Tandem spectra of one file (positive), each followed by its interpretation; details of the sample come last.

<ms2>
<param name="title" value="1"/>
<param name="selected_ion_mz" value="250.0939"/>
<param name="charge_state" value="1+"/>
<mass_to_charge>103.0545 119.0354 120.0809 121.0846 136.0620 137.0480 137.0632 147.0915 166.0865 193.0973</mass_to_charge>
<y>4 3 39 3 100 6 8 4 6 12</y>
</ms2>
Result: Composition C10H12N5O3+; not identified further. This ion alone may not settle the call. Estimated probability 0.97. Eluted at 33 s.
Peaks:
m/z 120.0809 C8H10N+
m/z 136.0620 C5H6N5+
m/z 147.0915 C9H11N2+

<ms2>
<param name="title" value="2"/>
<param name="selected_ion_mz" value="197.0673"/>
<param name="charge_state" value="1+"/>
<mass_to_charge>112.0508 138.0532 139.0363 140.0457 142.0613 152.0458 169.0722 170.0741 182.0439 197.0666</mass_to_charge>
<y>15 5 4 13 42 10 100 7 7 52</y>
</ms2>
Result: Ion C7H9N4O3+, likely [M+H]+ of C7H8N4O3; structure open. Class: Imidazopyrimidines. Estimated probability 0.99. Eluted at 36 s.
Peaks:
m/z 112.0508 C4H6N3O+ (C3H3NO2 lost)
m/z 140.0457 C5H6N3O2+ (C2H3NO lost)
m/z 142.0613 C5H8N3O2+ (C2HNO lost)
m/z 152.0458 C6H6N3O2+ (CH3NO lost)
m/z 169.0722 C6H9N4O2+ (CO lost)
m/z 197.0666 C7H9N4O3+ (precursor)
Structure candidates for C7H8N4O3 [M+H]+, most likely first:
1,3-dimethyluric acid, Cn1c(=O)c2[nH]c(=O)[nH]c2n(C)c1=O 25%
1,9-dimethyluric acid, Cn1c(=O)[nH]c2c([nH]c(=O)n2C)c1=O 6%
6,8-dihydroxy-3,7-dimethylpurin-2-one, Cn1c(=O)[nH]c(=O)c2c1[nH]c(=O)n2C 6%
Cn1c(=O)[nH]c(=O)c2[nH]c(=O)n(C)c21 5%
1,7-dimethyluric acid, Cn1c(=O)[nH]c2[nH]c(=O)n(C)c2c1=O 4%
none of these 54%

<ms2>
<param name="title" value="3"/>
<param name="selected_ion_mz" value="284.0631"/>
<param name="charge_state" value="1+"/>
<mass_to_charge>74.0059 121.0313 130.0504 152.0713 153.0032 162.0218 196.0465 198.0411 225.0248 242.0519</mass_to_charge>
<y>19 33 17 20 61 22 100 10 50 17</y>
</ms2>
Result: Ion C9H18NO5S2+, likely [M+H]+ of C9H17NO5S2; structure open. Estimated probability 0.98. Eluted at 57 s.
Peaks:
m/z 74.0059 C2H4NS+
m/z 121.0313 C4H9O2S+
m/z 130.0504 C5H8NO3+
m/z 152.0713 C8H10NO2+
m/z 153.0032 C4H9O2S2+
m/z 162.0218 C5H8NO3S+
m/z 196.0465 C6H14NO2S2+ (C3H4O3 lost)
m/z 225.0248 C7H13O4S2+ (C2H5NO lost)
m/z 242.0519 C7H16NO4S2+ (C2H2O lost)
Structure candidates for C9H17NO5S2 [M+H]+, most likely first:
CC(=O)NC(CSCCCS(C)(=O)=O)C(=O)O (in silico) 17%
none of these 83%

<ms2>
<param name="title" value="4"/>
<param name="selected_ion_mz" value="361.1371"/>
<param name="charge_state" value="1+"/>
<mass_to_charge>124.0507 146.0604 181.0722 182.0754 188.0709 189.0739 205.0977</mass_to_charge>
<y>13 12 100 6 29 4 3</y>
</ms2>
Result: Composition C14H17N8O4+; not identified further. Class: Imidazopyrimidines. Estimated probability 0.94. Eluted at 63 s.
Peaks:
m/z 124.0507 C5H6N3O+
m/z 146.0604 C9H8NO+
m/z 181.0722 C7H9N4O2+

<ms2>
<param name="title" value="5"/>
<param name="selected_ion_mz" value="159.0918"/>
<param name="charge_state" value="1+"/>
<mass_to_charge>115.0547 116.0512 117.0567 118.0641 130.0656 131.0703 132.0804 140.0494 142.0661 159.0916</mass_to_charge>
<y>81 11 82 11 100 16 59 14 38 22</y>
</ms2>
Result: Ion C10H11N2+, likely [M+H]+ of C10H10N2; structure open. Class: Indoles and derivatives. Estimated probability 0.94. Eluted at 64 s.
Peaks:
m/z 115.0547 C9H7+ (CH4N2 lost)
m/z 117.0567 C8H7N+•
m/z 130.0656 C9H8N+ (CH3N lost)
m/z 132.0804 C9H10N+ (HCN lost)
m/z 142.0661 C10H8N+ (NH3 lost)
m/z 159.0916 C10H11N2+ (precursor)
Structure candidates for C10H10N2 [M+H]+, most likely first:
1,2,3,4-tetrahydropyrrolo[2,3-b]indole, c1ccc2c3c([nH]c2c1)NCC3 39%
3-(aziridin-2-yl)-1H-indole, c1ccc2c(C3CN3)c[nH]c2c1 10%
2-(1H-indol-3-yl)ethanimine, N=CCc1c[nH]c2ccccc12 6%
none of these 45%

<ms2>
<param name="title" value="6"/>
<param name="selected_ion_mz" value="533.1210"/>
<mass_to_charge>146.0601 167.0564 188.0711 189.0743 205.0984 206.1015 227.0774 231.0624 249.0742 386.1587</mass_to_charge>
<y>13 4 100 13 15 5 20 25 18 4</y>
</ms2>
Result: Not annotated. Eluted at 71 s.

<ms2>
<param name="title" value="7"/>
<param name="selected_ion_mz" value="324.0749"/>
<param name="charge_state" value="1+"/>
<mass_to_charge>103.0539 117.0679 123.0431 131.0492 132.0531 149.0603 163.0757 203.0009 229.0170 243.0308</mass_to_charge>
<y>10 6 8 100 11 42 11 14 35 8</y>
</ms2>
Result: Ion C11H18NO8S+, likely [M+NH4]+ of C11H14O8S; structure open. Estimated probability 0.91. Eluted at 75 s.
Peaks:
m/z 103.0539 C8H7+
m/z 131.0492 C9H7O+
m/z 149.0603 C9H9O2+
m/z 163.0757 C10H11O2+
m/z 203.0009 C7H7O5S+
m/z 229.0170 C9H9O5S+ (C2H9NO3 lost)
Structure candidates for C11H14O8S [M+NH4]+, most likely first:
4-hydroxy-5-(4-hydroxy-3-sulfooxyphenyl)pentanoic acid, O=C(O)CCC(O)Cc1ccc(O)c(OS(=O)(=O)O)c1 25%
4-Hydroxy-5-(3',4'-dihydroxyphenyl)-valeric acid 4'-sulfate, O=C(O)CCC(O)Cc1ccc(OS(=O)(=O)O)c(O)c1 7%
4-hydroxy-5-(dihydroxyphenyl)-valeric acid-O-sulphate, O=C(CCC(O)Cc1ccc(O)c(O)c1)OS(=O)(=O)O 3%
none of these 65%

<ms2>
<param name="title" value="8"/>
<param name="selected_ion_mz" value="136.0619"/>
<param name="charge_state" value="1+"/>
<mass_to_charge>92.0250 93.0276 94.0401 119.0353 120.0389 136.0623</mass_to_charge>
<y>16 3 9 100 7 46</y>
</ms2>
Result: Composition C5H6N5+; not identified further. Class: Imidazopyrimidines. Estimated probability 1.00. Eluted at 80 s.
Peaks:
m/z 92.0250 C4H2N3+ (CH4N2 lost)
m/z 94.0401 C4H4N3+ (CH2N2 lost)
m/z 119.0353 C5H3N4+ (NH3 lost)
m/z 136.0623 C5H6N5+ (precursor)

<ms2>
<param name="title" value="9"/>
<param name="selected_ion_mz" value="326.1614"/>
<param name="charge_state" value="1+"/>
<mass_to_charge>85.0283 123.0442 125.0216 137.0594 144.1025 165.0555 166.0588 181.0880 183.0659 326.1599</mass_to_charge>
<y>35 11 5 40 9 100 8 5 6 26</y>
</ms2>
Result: Composition C16H24NO6+; not identified further. Estimated probability 0.97. Eluted at 82 s.
Peaks:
m/z 85.0283 C4H5O2+
m/z 123.0442 C7H7O2+
m/z 137.0594 C8H9O2+
m/z 144.1025 C7H14NO2+
m/z 165.0555 C9H9O3+
m/z 183.0659 C9H11O4+
m/z 326.1599 C16H24NO6+ (precursor)

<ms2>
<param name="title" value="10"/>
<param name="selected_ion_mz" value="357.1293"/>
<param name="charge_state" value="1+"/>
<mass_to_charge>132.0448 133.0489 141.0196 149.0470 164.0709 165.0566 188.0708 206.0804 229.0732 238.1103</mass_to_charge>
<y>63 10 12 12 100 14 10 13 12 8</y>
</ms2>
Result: Ion C15H21N2O8+, likely [M+NH4]+ of C15H17NO8; structure open. Estimated probability 0.90. Eluted at 87 s.
Peaks:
m/z 132.0448 C8H6NO+
m/z 149.0470 C8H7NO2+•
m/z 164.0709 C9H10NO2+
m/z 165.0566 C12H7N+•
m/z 188.0708 C11H10NO2+
m/z 206.0804 C11H12NO3+
m/z 229.0732 C13H11NO3+•
Structure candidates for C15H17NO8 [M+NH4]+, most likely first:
6-Hydroxy-5-methoxyindole glucuronide, COc1cc2cc[nH]c2cc1OC1OC(C(=O)O)C(O)C(O)C1O 10%
5-Hydroxy-6-methoxyindole glucuronide, COc1cc2[nH]ccc2cc1OC1OC(C(=O)O)C(O)C(O)C1O 4%
none of these 86%

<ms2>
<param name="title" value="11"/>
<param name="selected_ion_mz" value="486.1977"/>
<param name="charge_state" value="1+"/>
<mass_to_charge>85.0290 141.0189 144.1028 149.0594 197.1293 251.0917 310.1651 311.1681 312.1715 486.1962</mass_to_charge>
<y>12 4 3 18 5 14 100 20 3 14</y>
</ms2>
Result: Ion C22H32NO11+, likely [M+H]+ of C22H31NO11; structure open. Estimated probability 0.94. Eluted at 109 s.
Peaks:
m/z 85.0290 C4H5O2+
m/z 149.0594 C9H9O2+
m/z 251.0917 C13H15O5+
m/z 310.1651 C16H24NO5+
m/z 486.1962 C22H32NO11+ (precursor)
Structure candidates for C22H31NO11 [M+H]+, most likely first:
C[N+](C)(C)CC(CC(=O)[O-])OC(=O)CCc1cccc(OC2OC(C(=O)O)C(O)C(O)C2O)c1 (in silico) 15%
C[N+](C)(C)CC(CC(=O)[O-])OC(=O)CCc1ccccc1OC1OC(C(=O)O)C(O)C(O)C1O (in silico) 4%
none of these 81%

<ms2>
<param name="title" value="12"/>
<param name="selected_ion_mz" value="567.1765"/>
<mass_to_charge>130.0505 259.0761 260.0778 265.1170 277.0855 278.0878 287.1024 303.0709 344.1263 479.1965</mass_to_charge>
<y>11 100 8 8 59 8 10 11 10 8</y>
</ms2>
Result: No annotation. Eluted at 124 s.

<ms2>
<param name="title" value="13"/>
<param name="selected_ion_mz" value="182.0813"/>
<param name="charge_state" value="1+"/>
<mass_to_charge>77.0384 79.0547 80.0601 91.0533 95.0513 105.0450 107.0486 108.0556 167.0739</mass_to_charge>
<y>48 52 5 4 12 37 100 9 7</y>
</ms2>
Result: Composition C9H12NO3+; not identified further. Estimated probability 1.00. Eluted at 127 s.
Peaks:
m/z 77.0384 C6H5+
m/z 79.0547 C6H7+
m/z 107.0486 C7H7O+ (C2H5NO2 lost)

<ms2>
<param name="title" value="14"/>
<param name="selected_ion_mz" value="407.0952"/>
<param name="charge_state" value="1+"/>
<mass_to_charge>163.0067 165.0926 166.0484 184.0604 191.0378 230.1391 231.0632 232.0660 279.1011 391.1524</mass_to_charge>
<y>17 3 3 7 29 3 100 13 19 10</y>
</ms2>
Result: Composition C17H20NaO10+; not identified further. This ion alone may not settle the call. Estimated probability 0.97. Eluted at 150 s.
Peaks:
m/z 231.0632 C11H12NaO4+

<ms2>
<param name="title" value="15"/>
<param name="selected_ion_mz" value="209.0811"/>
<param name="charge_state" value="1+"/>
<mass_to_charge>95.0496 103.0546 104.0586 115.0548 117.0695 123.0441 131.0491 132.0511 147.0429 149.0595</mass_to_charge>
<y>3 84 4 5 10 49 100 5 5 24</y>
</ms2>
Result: Composition C11H13O4+; not identified further. Estimated probability 1.00. Eluted at 150 s.
Peaks:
m/z 103.0546 C8H7+
m/z 115.0548 C9H7+ (C2H6O4 lost)
m/z 117.0695 C9H9+ (C2H4O4 lost)
m/z 123.0441 C7H7O2+ (C4H6O2 lost)
m/z 131.0491 C9H7O+ (C2H6O3 lost)
m/z 149.0595 C9H9O2+ (C2H4O2 lost)

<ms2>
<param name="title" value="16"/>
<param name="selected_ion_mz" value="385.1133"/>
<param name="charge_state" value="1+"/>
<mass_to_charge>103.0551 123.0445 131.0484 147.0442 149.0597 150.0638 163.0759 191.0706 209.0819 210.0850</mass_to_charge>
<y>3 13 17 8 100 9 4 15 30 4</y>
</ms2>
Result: Composition C17H21O10+; not identified further. Estimated probability 0.99. Eluted at 150 s.
Peaks:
m/z 123.0445 C7H7O2+
m/z 131.0484 C9H7O+
m/z 147.0442 C9H7O2+
m/z 149.0597 C9H9O2+
m/z 163.0759 C10H11O2+
m/z 191.0706 C11H11O3+
m/z 209.0819 C11H13O4+

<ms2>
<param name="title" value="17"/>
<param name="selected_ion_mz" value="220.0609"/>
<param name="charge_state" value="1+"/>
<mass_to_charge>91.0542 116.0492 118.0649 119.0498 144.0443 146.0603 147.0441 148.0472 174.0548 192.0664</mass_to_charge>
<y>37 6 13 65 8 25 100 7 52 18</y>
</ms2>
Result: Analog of 1-oxo-1,2-dihydroisoquinoline-3-carboxylic acid (O=C(O)c1cc2ccccc2c(=O)[nH]1); mass difference +30.0106, +CH2O. Formula C11H9NO4, [M+H]+. Treat the relationship as a lead only. Eluted at 159 s.
Peaks:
m/z 91.0542 C7H7+
m/z 116.0492 C8H6N+
m/z 118.0649 C8H8N+
m/z 119.0498 C8H7O+
m/z 144.0443 C9H6NO+ (C2H4O3 lost)
m/z 146.0603 C9H8NO+ (C2H2O3 lost)
m/z 147.0441 C9H7O2+ (C2H3NO2 lost)
m/z 174.0548 C10H8NO2+ (CH2O2 lost)
m/z 192.0664 C10H10NO3+ (CO lost)

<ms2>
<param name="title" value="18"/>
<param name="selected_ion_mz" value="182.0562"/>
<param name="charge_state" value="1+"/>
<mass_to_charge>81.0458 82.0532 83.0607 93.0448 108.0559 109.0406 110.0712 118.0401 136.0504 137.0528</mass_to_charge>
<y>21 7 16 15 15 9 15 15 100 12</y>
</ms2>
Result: Composition C7H8N3O3+; not identified further. Class: Carboxylic acids and derivatives. Estimated probability 1.00. Eluted at 179 s.
Peaks:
m/z 81.0458 C4H5N2+
m/z 83.0607 C4H7N2+ (C3HNO3 lost)
m/z 93.0448 C5H5N2+ (C2H3NO3 lost)
m/z 108.0559 C5H6N3+ (C2H2O3 lost)
m/z 109.0406 C5H5N2O+ (C2H3NO2 lost)
m/z 110.0712 C5H8N3+ (C2O3 lost)
m/z 118.0401 C6H4N3+ (CH2O2 + H2O lost)
m/z 136.0504 C6H6N3O+ (CH2O2 lost)

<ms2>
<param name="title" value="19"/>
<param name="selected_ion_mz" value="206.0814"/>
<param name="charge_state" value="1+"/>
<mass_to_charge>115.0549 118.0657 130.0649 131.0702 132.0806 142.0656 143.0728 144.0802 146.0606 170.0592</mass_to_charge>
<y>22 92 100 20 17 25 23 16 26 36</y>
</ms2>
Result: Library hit: Indolelactic acid; C11H11NO3; [M+H]+; O=C(O)C(O)Cc1c[nH]c2ccccc12. Belongs to Indoles and derivatives. Eluted at 186 s.
Peaks:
m/z 115.0549 C9H7+ (C2H5NO3 lost)
m/z 118.0657 C8H8N+ (piece *c1c[nH]c2ccccc12)
m/z 130.0649 C9H8N+ indolylmethyl (quinolinium)
m/z 132.0806 C9H10N+ (piece *Cc1c[nH]c2ccccc12)
m/z 142.0656 C10H8N+ (CH2O2 + H2O lost)
m/z 143.0728 C10H9N+•
m/z 144.0802 C10H10N+ (CH2O3 lost)
m/z 146.0606 C9H8NO+ (C2H4O2 lost)

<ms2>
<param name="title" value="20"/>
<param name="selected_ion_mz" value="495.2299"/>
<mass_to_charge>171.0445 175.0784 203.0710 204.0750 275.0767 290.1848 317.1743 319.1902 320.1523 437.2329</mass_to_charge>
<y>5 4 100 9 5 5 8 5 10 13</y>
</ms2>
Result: No annotation. Eluted at 190 s.

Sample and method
Source: Homo sapiens
MS platform: maXis
Method: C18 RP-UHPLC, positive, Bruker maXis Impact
Treatment: after probiotic supplement
Clinical group: pregnant
Material: urine
Study: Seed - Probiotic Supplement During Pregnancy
